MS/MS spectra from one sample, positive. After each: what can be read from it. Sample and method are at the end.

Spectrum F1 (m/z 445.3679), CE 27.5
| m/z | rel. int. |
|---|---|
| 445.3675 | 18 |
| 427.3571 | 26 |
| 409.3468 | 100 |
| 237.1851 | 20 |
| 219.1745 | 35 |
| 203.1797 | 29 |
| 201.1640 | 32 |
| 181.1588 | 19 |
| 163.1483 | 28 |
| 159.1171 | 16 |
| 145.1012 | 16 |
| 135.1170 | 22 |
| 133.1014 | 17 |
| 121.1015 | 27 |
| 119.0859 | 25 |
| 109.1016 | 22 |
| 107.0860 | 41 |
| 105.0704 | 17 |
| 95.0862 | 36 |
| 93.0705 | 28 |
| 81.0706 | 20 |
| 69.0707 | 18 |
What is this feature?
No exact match. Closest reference: Allobetulin, CC1(C)CCC23CCC4(C)C(CCC5C6(C)CCC(O)C(C)(C)C6CCC54C)C2C1OC3 ([M+H]+ 443.3884), shifted by +1.9793 (+O -CH2). That gives C29H48O3 ([M+H]+). The scaffold is a hypothesis.
Assigned peaks: 445.3675 precursor; 427.3571 C29H47O2+ loss of H2O; 409.3468 C29H45O+ loss of 2 H2O; 237.1851 C15H25O2+; 219.1745 C15H23O+; 203.1797 C15H23+; 201.1640 C15H21+; 163.1483 C12H19+; 159.1171 C12H15+; 145.1012 C11H13+; 135.1170 C10H15+; 133.1014 C10H13+; 121.1015 C9H13+; 119.0859 C9H11+; 109.1016 C8H13+; 107.0860 C8H11+; 105.0704 C8H9+; 95.0862 C7H11+; 93.0705 C7H9+; 81.0706 C6H9+; 69.0707 C5H9+

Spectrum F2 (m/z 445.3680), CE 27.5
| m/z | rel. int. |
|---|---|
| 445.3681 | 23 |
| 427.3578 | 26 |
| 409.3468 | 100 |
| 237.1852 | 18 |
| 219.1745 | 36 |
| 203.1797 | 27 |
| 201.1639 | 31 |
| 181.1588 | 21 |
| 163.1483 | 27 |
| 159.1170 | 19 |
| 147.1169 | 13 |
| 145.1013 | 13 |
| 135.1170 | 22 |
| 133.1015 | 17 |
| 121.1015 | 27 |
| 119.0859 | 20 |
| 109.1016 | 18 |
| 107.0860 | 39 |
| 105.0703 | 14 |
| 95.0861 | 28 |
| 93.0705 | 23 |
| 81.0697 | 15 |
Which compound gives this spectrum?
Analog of Allobetulin (CC1(C)CCC23CCC4(C)C(CCC5C6(C)CCC(O)C(C)(C)C6CCC54C)C2C1OC3); mass difference +1.9793, +O -CH2. That gives C29H48O3 ([M+H]+). The scaffold is a hypothesis.
Assigned peaks: 445.3681 precursor; 427.3578 C29H47O2+ loss of H2O; 409.3468 C29H45O+ loss of 2 H2O; 237.1852 C15H25O2+; 219.1745 C15H23O+; 203.1797 C15H23+; 201.1639 C15H21+; 163.1483 C12H19+; 159.1170 C12H15+; 147.1169 C11H15+; 145.1013 C11H13+; 135.1170 C10H15+; 133.1015 C10H13+; 121.1015 C9H13+; 119.0859 C9H11+; 109.1016 C8H13+; 107.0860 C8H11+; 105.0703 C8H9+; 95.0861 C7H11+; 93.0705 C7H9+; 81.0697 C6H9+

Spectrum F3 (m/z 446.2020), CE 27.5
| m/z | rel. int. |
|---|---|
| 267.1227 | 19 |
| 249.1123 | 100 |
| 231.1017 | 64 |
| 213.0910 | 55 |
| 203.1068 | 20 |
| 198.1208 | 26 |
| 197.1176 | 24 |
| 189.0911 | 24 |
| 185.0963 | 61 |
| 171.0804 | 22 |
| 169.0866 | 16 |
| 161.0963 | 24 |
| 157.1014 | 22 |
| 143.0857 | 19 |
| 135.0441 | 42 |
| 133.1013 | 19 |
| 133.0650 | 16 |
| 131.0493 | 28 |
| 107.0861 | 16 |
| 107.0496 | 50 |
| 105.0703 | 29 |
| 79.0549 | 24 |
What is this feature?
Ion C20H32NO10+, likely [M+NH4]+ of C20H28O10; structure open. (p = 0.98).
Assigned peaks: 267.1227 C14H19O5+ loss of C6H13NO5; 249.1123 C14H17O4+ loss of C6H15NO6; 231.1017 C14H15O3+; 213.0910 C14H13O2+; 203.1068 C13H15O2+; 197.1176 C11H17O3+; 189.0911 C12H13O2+; 185.0963 C13H13O+; 171.0804 C12H11O+; 169.0866 C9H13O3+; 161.0963 C11H13O+; 157.1014 C12H13+; 143.0857 C11H11+; 135.0441 C8H7O2+; 133.1013 C10H13+; 133.0650 C9H9O+; 131.0493 C9H7O+; 107.0861 C8H11+; 107.0496 C7H7O+; 105.0703 C8H9+; 79.0549 C6H7+

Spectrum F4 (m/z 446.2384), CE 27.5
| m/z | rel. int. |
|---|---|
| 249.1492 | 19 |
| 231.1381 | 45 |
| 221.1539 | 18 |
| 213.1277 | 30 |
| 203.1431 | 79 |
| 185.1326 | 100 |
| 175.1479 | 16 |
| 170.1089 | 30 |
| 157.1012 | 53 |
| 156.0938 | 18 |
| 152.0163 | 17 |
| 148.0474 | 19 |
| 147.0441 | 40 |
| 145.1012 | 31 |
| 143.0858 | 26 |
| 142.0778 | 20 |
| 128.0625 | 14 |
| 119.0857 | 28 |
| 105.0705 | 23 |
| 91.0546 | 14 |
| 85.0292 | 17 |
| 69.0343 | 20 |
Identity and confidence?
Ion C21H36NO9+, likely [M+NH4]+ of C21H32O9; structure open. (p = 0.99).
Assigned peaks: 249.1492 C15H21O3+ loss of C6H15NO6; 231.1381 C15H19O2+; 221.1539 C14H21O2+; 213.1277 C15H17O+; 203.1431 C14H19O+; 185.1326 C14H17+; 175.1479 C13H19+; 170.1089 C13H14+•; 157.1012 C12H13+; 156.0938 C12H12+•; 147.0441 C9H7O2+; 145.1012 C11H13+; 143.0858 C11H11+; 142.0778 C11H10+•; 128.0625 C10H8+•; 119.0857 C9H11+; 105.0705 C8H9+; 91.0546 C7H7+; 85.0292 C4H5O2+; 69.0343 C4H5O+

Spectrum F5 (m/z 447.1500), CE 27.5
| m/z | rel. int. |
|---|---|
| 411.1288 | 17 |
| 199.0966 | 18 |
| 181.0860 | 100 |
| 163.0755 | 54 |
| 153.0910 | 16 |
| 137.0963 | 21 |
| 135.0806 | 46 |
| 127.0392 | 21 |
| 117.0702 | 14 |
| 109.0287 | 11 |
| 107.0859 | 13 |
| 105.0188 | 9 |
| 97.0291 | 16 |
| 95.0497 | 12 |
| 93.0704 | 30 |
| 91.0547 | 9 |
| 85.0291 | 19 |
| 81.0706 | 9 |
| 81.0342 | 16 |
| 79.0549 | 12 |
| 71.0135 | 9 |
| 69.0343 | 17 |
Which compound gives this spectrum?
Ion C19H27O12+, likely [M+H]+ of C19H26O12; structure open. Class: Prenol lipids. (p = 0.95).
Assigned peaks: 411.1288 C19H23O10+ loss of 2 H2O; 199.0966 C10H15O4+; 181.0860 C10H13O3+; 163.0755 C10H11O2+; 153.0910 C9H13O2+; 137.0963 C9H13O+; 135.0806 C9H11O+; 127.0392 C6H7O3+; 117.0702 C9H9+; 109.0287 C6H5O2+; 107.0859 C8H11+; 105.0188 C3H5O4+; 97.0291 C5H5O2+; 95.0497 C6H7O+; 93.0704 C7H9+; 91.0547 C7H7+; 85.0291 C4H5O2+; 81.0706 C6H9+; 81.0342 C5H5O+; 79.0549 C6H7+; 71.0135 C3H3O2+; 69.0343 C4H5O+
Possible structures for C19H26O12 [M+H]+ (probability): CC1CCC2C(C(=O)O)=COC(OC3OC(COC(=O)CC(=O)O)C(O)C(O)C3O)C12 (in silico) 13%; something else 87%

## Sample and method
Source given for the study: Forsythia viridissima
Instrument: Q Exactive
Data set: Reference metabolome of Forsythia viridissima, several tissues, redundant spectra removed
